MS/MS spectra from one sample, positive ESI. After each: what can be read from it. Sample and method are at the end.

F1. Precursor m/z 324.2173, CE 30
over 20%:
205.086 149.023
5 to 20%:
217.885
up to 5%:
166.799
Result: Ion formula C18H30NO4+; adduct and structure open. Class: Benzene and substituted derivatives. (p = 0.96). Retention time: 118 s.
Peak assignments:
- 149.023 = C8H5O3+ loss of C10H25NO

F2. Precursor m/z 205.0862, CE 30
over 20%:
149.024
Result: Ion formula C12H13O3+; adduct and structure open. May be an in-source fragment. (p = 0.99). Retention time: 117 s.
Peak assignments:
- 149.024 = C8H5O3+ loss of C4H8

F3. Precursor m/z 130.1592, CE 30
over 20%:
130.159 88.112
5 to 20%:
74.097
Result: Ion formula C8H20N+; adduct and structure open. Class: Organonitrogen compounds. (p = 1.00). Retention time: 125 s.
Peak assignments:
- 130.159 = C8H20N+ precursor
- 88.112 = C5H14N+ loss of C3H6
- 74.097 = C4H12N+ loss of C4H8

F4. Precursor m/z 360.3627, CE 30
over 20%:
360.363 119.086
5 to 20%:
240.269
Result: Ion formula C25H46N+; adduct and structure open. Class: Benzene and substituted derivatives. (p = 1.00). Retention time: 116 s.
Peak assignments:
- 360.363 = C25H46N+ precursor
- 240.269 = C16H34N+ loss of C9H12
- 119.086 = C9H11+

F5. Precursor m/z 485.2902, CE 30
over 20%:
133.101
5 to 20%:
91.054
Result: [M+H]+ of C29H40O6; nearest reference CCCc1ccc(C2OC(C(O)CO)C3OC(c4ccc(CCC)cc4)OC(CCC)C3O2)cc1, or a close isomer. Belongs to Benzenoids / Benzene and substituted derivatives. Retention time: 119 s.
Peak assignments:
- 133.101 = C10H13+
- 91.054 = C7H7+

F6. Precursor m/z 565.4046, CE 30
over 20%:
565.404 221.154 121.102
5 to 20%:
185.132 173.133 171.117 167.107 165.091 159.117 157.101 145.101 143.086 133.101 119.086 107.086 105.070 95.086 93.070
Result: Ion formula C40H53O2+; adduct and structure open. Class: Prenol lipids. (p = 0.99). Retention time: 123 s.
Peak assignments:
- 565.404 = C40H53O2+ precursor
- 221.154 = C14H21O2+
- 185.132 = C14H17+
- 173.133 = C13H17+
- 171.117 = C13H15+
- 167.107 = C10H15O2+
- 165.091 = C10H13O2+
- 159.117 = C12H15+
- 157.101 = C12H13+
- 145.101 = C11H13+
- 143.086 = C11H11+
- 133.101 = C10H13+
- 119.086 = C9H11+
- 107.086 = C8H11+
- 105.070 = C8H9+
- 95.086 = C7H11+
- 93.070 = C7H9+

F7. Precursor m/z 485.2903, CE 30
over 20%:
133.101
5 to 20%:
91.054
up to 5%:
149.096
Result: C29H40O6, [M+H]+: CCCC1OC(c2ccc(CCC)cc2)OC2C(C(O)CO)OC(c3ccc(CCC)cc3)OC12 or an isomer (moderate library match). Belongs to Benzenoids > Benzene and substituted derivatives. Retention time: 115 s.
Peak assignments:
- 149.096 = C10H13O+
- 133.101 = C10H13+
- 91.054 = C7H7+

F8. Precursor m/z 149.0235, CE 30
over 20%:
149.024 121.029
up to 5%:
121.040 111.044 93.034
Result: Ion formula C8H5O3+; adduct and structure open. (p = 1.00). Retention time: 118 s.
Peak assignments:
- 149.024 = C8H5O3+ precursor
- 121.029 = C7H5O2+ loss of CO
- 93.034 = C6H5O+ loss of C2O2

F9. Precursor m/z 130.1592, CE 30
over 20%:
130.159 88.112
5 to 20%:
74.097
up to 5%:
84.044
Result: Ion formula C8H20N+; adduct and structure open. Class: Organonitrogen compounds. (p = 1.00). Retention time: 120 s.
Peak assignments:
- 130.159 = C8H20N+ precursor
- 88.112 = C5H14N+ loss of C3H6
- 74.097 = C4H12N+ loss of C4H8

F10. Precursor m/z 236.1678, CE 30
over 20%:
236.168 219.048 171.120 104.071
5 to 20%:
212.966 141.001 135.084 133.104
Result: No annotation. Retention time: 124 s.

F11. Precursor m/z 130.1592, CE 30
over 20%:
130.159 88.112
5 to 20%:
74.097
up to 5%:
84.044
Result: Ion formula C8H20N+; adduct and structure open. Class: Organonitrogen compounds. (p = 1.00). Retention time: 122 s.
Peak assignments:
- 130.159 = C8H20N+ precursor
- 88.112 = C5H14N+ loss of C3H6
- 74.097 = C4H12N+ loss of C4H8

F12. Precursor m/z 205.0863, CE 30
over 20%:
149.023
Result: Ion formula C12H13O3+; adduct and structure open. May be an in-source fragment. (p = 0.97). Retention time: 119 s.
Peak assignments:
- 149.023 = C8H5O3+ loss of C4H8

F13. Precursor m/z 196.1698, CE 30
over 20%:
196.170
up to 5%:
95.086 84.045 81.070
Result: Ion formula C12H22NO+; adduct and structure open. (p = 1.00). Retention time: 115 s.
Peak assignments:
- 196.170 = C12H22NO+ precursor
- 95.086 = C7H11+ loss of C5H11NO
- 84.045 = C4H6NO+ loss of C8H16
- 81.070 = C6H9+ loss of C6H13NO

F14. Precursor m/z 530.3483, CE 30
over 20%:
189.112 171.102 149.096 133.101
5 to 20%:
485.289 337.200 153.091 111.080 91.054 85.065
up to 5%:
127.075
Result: Ion formula C31H48NO6+; adduct and structure open. Class: Benzene and substituted derivatives. (p = 0.97). Retention time: 115 s.
Peak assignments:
- 485.289 = C29H41O6+ loss of C2H7N
- 189.112 = C9H17O4+
- 171.102 = C9H15O3+
- 153.091 = C9H13O2+
- 149.096 = C10H13O+
- 133.101 = C10H13+
- 127.075 = C7H11O2+
- 111.080 = C7H11O+
- 91.054 = C7H7+
- 85.065 = C5H9O+

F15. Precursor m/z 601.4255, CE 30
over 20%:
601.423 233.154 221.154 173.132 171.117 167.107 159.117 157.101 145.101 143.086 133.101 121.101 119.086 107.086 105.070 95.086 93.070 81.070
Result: Ion formula C40H57O4+; adduct and structure open. Class: Prenol lipids. (p = 1.00). Retention time: 125 s.
Peak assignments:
- 601.423 = C40H57O4+ precursor
- 233.154 = C15H21O2+
- 221.154 = C14H21O2+
- 173.132 = C13H17+
- 171.117 = C13H15+
- 167.107 = C10H15O2+
- 159.117 = C12H15+
- 157.101 = C12H13+
- 145.101 = C11H13+
- 143.086 = C11H11+
- 133.101 = C10H13+
- 119.086 = C9H11+
- 107.086 = C8H11+
- 105.070 = C8H9+
- 95.086 = C7H11+
- 93.070 = C7H9+
- 81.070 = C6H9+

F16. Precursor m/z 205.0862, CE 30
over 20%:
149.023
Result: Ion formula C12H13O3+; adduct and structure open. May be an in-source fragment. (p = 1.00). Retention time: 122 s.
Peak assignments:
- 149.023 = C8H5O3+ loss of C4H8

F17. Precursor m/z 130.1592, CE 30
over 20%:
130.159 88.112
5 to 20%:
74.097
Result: Ion formula C8H20N+; adduct and structure open. Class: Organonitrogen compounds. (p = 1.00). Retention time: 117 s.
Peak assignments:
- 130.159 = C8H20N+ precursor
- 88.112 = C5H14N+ loss of C3H6
- 74.097 = C4H12N+ loss of C4H8

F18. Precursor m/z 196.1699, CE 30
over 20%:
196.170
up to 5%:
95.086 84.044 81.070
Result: Ion formula C12H22NO+; adduct and structure open. (p = 1.00). Retention time: 124 s.
Peak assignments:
- 196.170 = C12H22NO+ precursor
- 95.086 = C7H11+ loss of C5H11NO
- 84.044 = C4H6NO+ loss of C8H16
- 81.070 = C6H9+ loss of C6H13NO

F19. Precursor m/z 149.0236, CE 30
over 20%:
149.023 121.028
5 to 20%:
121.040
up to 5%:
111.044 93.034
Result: Ion formula C8H5O3+; adduct and structure open. (p = 1.00). Retention time: 123 s.
Peak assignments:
- 149.023 = C8H5O3+ precursor
- 121.028 = C7H5O2+ loss of CO
- 93.034 = C6H5O+ loss of C2O2

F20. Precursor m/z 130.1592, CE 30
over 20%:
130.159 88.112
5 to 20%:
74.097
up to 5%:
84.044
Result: Ion formula C8H20N+; adduct and structure open. Class: Organonitrogen compounds. (p = 1.00). Retention time: 114 s.
Peak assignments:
- 130.159 = C8H20N+ precursor
- 88.112 = C5H14N+ loss of C3H6
- 74.097 = C4H12N+ loss of C4H8

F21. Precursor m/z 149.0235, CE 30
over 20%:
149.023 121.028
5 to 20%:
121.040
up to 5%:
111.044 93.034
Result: Ion formula C8H5O3+; adduct and structure open. (p = 1.00). Retention time: 120 s.
Peak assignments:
- 149.023 = C8H5O3+ precursor
- 121.028 = C7H5O2+ loss of CO
- 93.034 = C6H5O+ loss of C2O2

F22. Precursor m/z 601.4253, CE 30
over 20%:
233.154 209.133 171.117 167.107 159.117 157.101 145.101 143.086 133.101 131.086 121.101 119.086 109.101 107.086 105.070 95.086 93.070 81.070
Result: Ion formula C40H57O4+; adduct and structure open. Class: Prenol lipids. (p = 1.00). Retention time: 122 s.
Peak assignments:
- 233.154 = C15H21O2+
- 209.133 = C16H17+
- 171.117 = C13H15+
- 167.107 = C10H15O2+
- 159.117 = C12H15+
- 157.101 = C12H13+
- 145.101 = C11H13+
- 143.086 = C11H11+
- 133.101 = C10H13+
- 131.086 = C10H11+
- 119.086 = C9H11+
- 109.101 = C8H13+
- 107.086 = C8H11+
- 105.070 = C8H9+
- 95.086 = C7H11+
- 93.070 = C7H9+
- 81.070 = C6H9+

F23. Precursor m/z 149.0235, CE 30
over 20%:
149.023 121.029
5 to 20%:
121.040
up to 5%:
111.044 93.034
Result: Ion formula C8H5O3+; adduct and structure open. (p = 1.00). Retention time: 115 s.
Peak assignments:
- 149.023 = C8H5O3+ precursor
- 121.029 = C7H5O2+ loss of CO
- 93.034 = C6H5O+ loss of C2O2

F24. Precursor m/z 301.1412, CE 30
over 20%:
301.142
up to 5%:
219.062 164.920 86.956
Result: Ion formula C16H22NaO4+; adduct and structure open. (p = 0.92). Retention time: 120 s.
Peak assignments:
- 301.142 = C16H22NaO4+ precursor
- 219.062 = C10H12NaO4+ loss of C6H10

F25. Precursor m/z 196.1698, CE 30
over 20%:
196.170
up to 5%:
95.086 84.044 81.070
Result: Ion formula C12H22NO+; adduct and structure open. (p = 1.00). Retention time: 122 s.
Peak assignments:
- 196.170 = C12H22NO+ precursor
- 95.086 = C7H11+ loss of C5H11NO
- 84.044 = C4H6NO+ loss of C8H16
- 81.070 = C6H9+ loss of C6H13NO

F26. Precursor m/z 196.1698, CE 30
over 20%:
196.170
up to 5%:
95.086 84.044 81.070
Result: Ion formula C12H22NO+; adduct and structure open. (p = 1.00). Retention time: 117 s.
Peak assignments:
- 196.170 = C12H22NO+ precursor
- 95.086 = C7H11+ loss of C5H11NO
- 84.044 = C4H6NO+ loss of C8H16
- 81.070 = C6H9+ loss of C6H13NO

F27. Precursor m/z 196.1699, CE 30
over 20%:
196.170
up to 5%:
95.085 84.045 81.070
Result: Ion formula C12H22NO+; adduct and structure open. (p = 1.00). Retention time: 119 s.
Peak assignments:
- 196.170 = C12H22NO+ precursor
- 95.085 = C7H11+ loss of C5H11NO
- 84.045 = C4H6NO+ loss of C8H16
- 81.070 = C6H9+ loss of C6H13NO

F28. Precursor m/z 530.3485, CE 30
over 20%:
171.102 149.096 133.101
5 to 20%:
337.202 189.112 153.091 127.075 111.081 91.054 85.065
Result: Ion formula C31H48NO6+; adduct and structure open. Class: Benzene and substituted derivatives. (p = 0.97). Retention time: 125 s.
Peak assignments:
- 337.202 = C19H29O5+ loss of C12H19NO
- 189.112 = C9H17O4+
- 171.102 = C9H15O3+
- 153.091 = C9H13O2+
- 149.096 = C10H13O+
- 133.101 = C10H13+
- 127.075 = C7H11O2+
- 111.081 = C7H11O+
- 91.054 = C7H7+
- 85.065 = C5H9O+

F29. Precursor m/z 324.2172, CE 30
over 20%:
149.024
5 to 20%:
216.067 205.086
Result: Ion formula C18H30NO4+; adduct and structure open. Class: Benzene and substituted derivatives. (p = 0.91). Retention time: 123 s.
Peak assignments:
- 149.024 = C8H5O3+ loss of C10H25NO

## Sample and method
Organism or sample type: Arabidopsis thaliana
Acquired on: Thermo Q Exactive HF hybrid Orbitrap
Material: plant tissue
Method: lipidomics, CSH C18, positive mode
Dataset: Arabidopsis Nit1 knockout metabolomics
Accession: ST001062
